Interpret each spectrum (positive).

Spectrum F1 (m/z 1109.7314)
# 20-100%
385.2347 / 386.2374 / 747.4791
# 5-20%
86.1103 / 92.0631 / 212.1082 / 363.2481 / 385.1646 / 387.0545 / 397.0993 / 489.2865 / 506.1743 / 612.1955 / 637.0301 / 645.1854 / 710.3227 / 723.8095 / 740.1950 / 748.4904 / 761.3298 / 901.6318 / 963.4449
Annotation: Unassigned. RT 3.5 min.

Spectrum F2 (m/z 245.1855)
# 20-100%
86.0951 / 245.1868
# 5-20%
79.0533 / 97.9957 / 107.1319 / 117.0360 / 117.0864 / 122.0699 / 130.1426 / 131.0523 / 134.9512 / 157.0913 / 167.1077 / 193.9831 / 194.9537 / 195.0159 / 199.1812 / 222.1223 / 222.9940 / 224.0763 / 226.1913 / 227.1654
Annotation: Likely formula C12H24N2O3 ([M+H]+, ion C12H25N2O3+). Class: Carboxylic acids and derivatives. Estimated probability 0.90. RT 2.2 min.
Fragment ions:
  79.0533 C6H7+
  86.0951 C5H12N+
  245.1868 C12H25N2O3+ (precursor)
Candidates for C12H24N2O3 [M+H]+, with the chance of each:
  Leucylleucine, CC(C)CC(N)C(=O)NC(CC(C)C)C(=O)O 11%
  H-Leu-Ile-OH, CCC(C)C(NC(=O)C(N)CC(C)C)C(=O)O 7%
  H-Ile-Leu-OH, CCC(C)C(N)C(=O)NC(CC(C)C)C(=O)O 4%
  something else 78%

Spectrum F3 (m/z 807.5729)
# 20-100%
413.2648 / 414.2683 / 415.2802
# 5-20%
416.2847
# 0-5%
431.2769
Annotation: The ion is C48H80NaO8+. Estimated probability 0.96. RT 3.9 min.
Candidates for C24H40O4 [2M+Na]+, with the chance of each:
  ChenoDeoxyCholic acid, CC(CCC(=O)O)C1CCC2C3C(O)CC4CC(O)CCC4(C)C3CCC12C 12%
  Hyodeoxycholic acid, CC(CCC(=O)O)C1CCC2C3CC(O)C4CC(O)CCC4(C)C3CCC12C 9%
  CC(CCC(=O)O)C1CCC2C3CCC4CC(O)CCC4(C)C3C(O)CC12C 7%
  Isodeoxycholic acid, CC(CCC(=O)O)C1CCC2C3C(O)CC4CCCCC4(C)C3CC(O)C12C 3%
  something else 69%

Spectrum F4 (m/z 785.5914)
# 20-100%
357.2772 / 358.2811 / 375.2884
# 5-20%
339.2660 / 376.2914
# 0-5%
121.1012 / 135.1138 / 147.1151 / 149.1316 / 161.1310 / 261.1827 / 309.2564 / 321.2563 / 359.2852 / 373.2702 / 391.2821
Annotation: The ion is C48H81O8+. Estimated probability 1.00. RT 3.8 min.
Fragment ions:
  339.2660 C24H35O+
  357.2772 C24H37O2+
  373.2702 C24H37O3+
  375.2884 C24H39O3+
  391.2821 C24H39O4+

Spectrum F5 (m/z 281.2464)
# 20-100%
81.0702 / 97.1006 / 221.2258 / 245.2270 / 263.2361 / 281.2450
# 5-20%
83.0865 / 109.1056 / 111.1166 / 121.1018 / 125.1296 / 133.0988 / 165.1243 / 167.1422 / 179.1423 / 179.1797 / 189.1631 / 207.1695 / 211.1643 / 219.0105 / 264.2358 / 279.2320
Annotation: The ion is C18H33O2+. Estimated probability 1.00. RT 5.0 min.
Fragment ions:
  81.0702 C6H9+
  97.1006 C7H13+
  111.1166 C8H15+
  121.1018 C9H13+
  167.1422 C11H19O+
  179.1423 C12H19O+
  179.1797 C13H23+
  221.2258 C16H29+ (C2H4O2 lost)
  245.2270 C18H29+ (2 H2O lost)
  263.2361 C18H31O+ (H2O lost)
  281.2450 C18H33O2+ (precursor)

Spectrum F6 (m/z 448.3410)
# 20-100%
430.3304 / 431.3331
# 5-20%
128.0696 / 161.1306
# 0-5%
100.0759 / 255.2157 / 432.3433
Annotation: The ion is C27H46NO4+. Estimated probability 1.00. RT 2.9 min.
Fragment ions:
  128.0696 C6H10NO2+
  430.3304 C27H44NO3+ (H2O lost)

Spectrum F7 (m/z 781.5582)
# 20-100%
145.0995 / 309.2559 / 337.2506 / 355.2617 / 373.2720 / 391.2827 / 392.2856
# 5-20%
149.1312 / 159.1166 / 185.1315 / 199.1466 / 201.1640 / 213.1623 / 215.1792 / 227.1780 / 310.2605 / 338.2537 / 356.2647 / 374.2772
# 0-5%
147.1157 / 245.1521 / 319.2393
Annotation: The ion is C48H77O8+. Class: Steroids and steroid derivatives. Estimated probability 1.00. RT 3.9 min.
Fragment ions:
  147.1157 C11H15+
  149.1312 C11H17+
  159.1166 C12H15+
  185.1315 C14H17+
  199.1466 C15H19+
  201.1640 C15H21+
  213.1623 C16H21+
  215.1792 C16H23+
  227.1780 C17H23+
  245.1521 C16H21O2+
  309.2559 C23H33+
  319.2393 C24H31+
  337.2506 C24H33O+
  355.2617 C24H35O2+
  373.2720 C24H37O3+
  391.2827 C24H39O4+

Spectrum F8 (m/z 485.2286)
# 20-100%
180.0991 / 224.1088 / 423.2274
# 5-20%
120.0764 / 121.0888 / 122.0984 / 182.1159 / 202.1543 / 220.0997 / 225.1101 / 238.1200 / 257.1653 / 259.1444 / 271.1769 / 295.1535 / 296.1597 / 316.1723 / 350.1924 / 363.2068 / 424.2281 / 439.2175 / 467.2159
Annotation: Not annotated. RT 2.5 min.

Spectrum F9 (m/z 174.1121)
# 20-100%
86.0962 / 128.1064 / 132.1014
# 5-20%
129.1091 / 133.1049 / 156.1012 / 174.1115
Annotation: Level 2: N-acetyl-l-leucine | C8H15NO3 | [M+H]+ | CC(=O)NC(CC(C)C)C(=O)O A positional isomer or stereoisomer could give the same spectrum. RT 2.4 min.
Fragment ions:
  86.0962 C5H12N+ (C3H4O3 lost)
  128.1064 C7H14NO+ (CH2O2 lost)
  132.1014 C6H14NO2+ (C2H2O lost)
  156.1012 C8H14NO2+ (H2O lost)
  174.1115 C8H16NO3+ (precursor)

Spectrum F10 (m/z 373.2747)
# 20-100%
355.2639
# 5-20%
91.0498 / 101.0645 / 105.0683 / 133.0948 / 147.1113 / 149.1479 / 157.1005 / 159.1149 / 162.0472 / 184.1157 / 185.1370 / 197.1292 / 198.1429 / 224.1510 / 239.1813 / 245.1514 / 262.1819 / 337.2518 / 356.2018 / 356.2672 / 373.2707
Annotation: The ion is C24H37O3+. Estimated probability 0.98. RT 3.5 min.
Fragment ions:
  157.1005 C12H13+
  245.1514 C16H21O2+
  337.2518 C24H33O+ (2 H2O lost)
  355.2639 C24H35O2+ (H2O lost)

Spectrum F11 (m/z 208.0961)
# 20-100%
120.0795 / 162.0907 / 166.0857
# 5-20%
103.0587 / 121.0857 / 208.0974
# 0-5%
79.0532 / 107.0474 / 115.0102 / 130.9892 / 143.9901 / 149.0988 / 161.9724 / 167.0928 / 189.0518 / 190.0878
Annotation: Neutral formula C11H13NO3 ([M+H]+); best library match N-acetylphenylalanine, SMILES CC(=O)NC(Cc1ccccc1)C(=O)O. Stereochemistry is not determined. RT 2.5 min.
Fragment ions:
  120.0795 C8H10N+ phenylalanine immonium
  162.0907 C10H12NO+ (CH2O2 lost)
  166.0857 C9H12NO2+ (C2H2O lost)
  208.0974 C11H14NO3+ (precursor)

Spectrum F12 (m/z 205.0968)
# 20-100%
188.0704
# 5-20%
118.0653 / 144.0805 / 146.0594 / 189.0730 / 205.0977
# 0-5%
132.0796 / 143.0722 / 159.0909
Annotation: Level 2: Tryptophan | C11H12N2O2 | [M+H]+ | NC(Cc1c[nH]c2ccccc12)C(=O)O Alternative with the same formula: O=C(O)CNCc1c[nH]c2ccccc12. RT 0.9 min.
Fragment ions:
  118.0653 C8H8N+ (C3H5NO2 lost)
  132.0796 C9H10N+ (C2H3NO2 lost)
  144.0805 C10H10N+ (CH3NO2 lost)
  146.0594 C9H8NO+ (C2H5NO lost)
  159.0909 C10H11N2+ (CH2O2 lost)
  188.0704 C11H10NO2+ (NH3 lost)
  205.0977 C11H13N2O2+ (precursor)

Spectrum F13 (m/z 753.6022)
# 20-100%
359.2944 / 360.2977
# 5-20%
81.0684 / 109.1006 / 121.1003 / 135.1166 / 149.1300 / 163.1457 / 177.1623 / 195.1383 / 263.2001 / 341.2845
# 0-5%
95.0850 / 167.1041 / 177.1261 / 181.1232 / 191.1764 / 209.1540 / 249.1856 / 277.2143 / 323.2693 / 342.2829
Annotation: The ion is C48H81O6+. Class: Steroids and steroid derivatives. Estimated probability 1.00. RT 5.2 min.
Fragment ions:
  95.0850 C7H11+
  109.1006 C8H13+
  121.1003 C9H13+
  135.1166 C10H15+
  177.1623 C13H21+
  195.1383 C12H19O2+
  209.1540 C13H21O2+
  249.1856 C16H25O2+
  263.2001 C17H27O2+
  341.2845 C24H37O+
  359.2944 C24H39O2+

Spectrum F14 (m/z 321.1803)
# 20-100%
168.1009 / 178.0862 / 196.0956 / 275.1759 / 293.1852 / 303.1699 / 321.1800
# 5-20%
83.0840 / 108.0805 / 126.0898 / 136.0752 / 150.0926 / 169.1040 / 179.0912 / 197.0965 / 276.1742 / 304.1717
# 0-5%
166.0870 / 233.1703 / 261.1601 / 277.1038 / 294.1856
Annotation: Likely formula C17H24N2O4 ([M+H]+, ion C17H25N2O4+). Estimated probability 0.89. RT 2.8 min.
Fragment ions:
  108.0805 C7H10N+
  136.0752 C8H10NO+
  168.1009 C9H14NO2+
  178.0862 C10H12NO2+
  196.0956 C10H14NO3+
  261.1601 C15H21N2O2+ (C2H4O2 lost)
  275.1759 C16H23N2O2+ (CH2O2 lost)
  293.1852 C16H25N2O3+ (CO lost)
  303.1699 C17H23N2O3+ (H2O lost)
  321.1800 C17H25N2O4+ (precursor)

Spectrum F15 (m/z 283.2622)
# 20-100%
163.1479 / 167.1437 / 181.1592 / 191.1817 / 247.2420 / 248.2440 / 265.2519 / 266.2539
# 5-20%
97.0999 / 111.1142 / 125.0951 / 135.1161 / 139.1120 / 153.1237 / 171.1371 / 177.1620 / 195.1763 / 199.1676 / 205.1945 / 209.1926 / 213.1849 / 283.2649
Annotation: The ion is C18H35O2+. Estimated probability 1.00. RT 5.4 min.
Fragment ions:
  97.0999 C7H13+
  125.0951 C8H13O+
  135.1161 C10H15+
  139.1120 C9H15O+
  171.1371 C10H19O2+
  181.1592 C12H21O+
  199.1676 C12H23O2+ (C6H12 lost)
  205.1945 C15H25+ (C3H10O2 lost)
  213.1849 C13H25O2+ (C5H10 lost)
  247.2420 C18H31+ (2 H2O lost)
  265.2519 C18H33O+ (H2O lost)
  283.2649 C18H35O2+ (precursor)

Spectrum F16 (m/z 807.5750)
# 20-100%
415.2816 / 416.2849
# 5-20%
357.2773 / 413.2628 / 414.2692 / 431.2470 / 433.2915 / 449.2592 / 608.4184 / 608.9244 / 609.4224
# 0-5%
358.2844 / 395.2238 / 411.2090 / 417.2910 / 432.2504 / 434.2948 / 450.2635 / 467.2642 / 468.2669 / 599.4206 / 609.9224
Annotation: The ion is C48H80NaO8+. Class: Steroids and steroid derivatives. Estimated probability 1.00. RT 4.2 min.
Fragment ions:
  413.2628 C24H38NaO4+
  467.2642 C25H39O8+

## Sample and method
Organism: Homo sapiens
MS platform: maXis
Extract: methanol-water (1:1)
Material: feces
Clinical group: healthy
Method: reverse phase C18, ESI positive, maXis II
Data set: twin study
Accession: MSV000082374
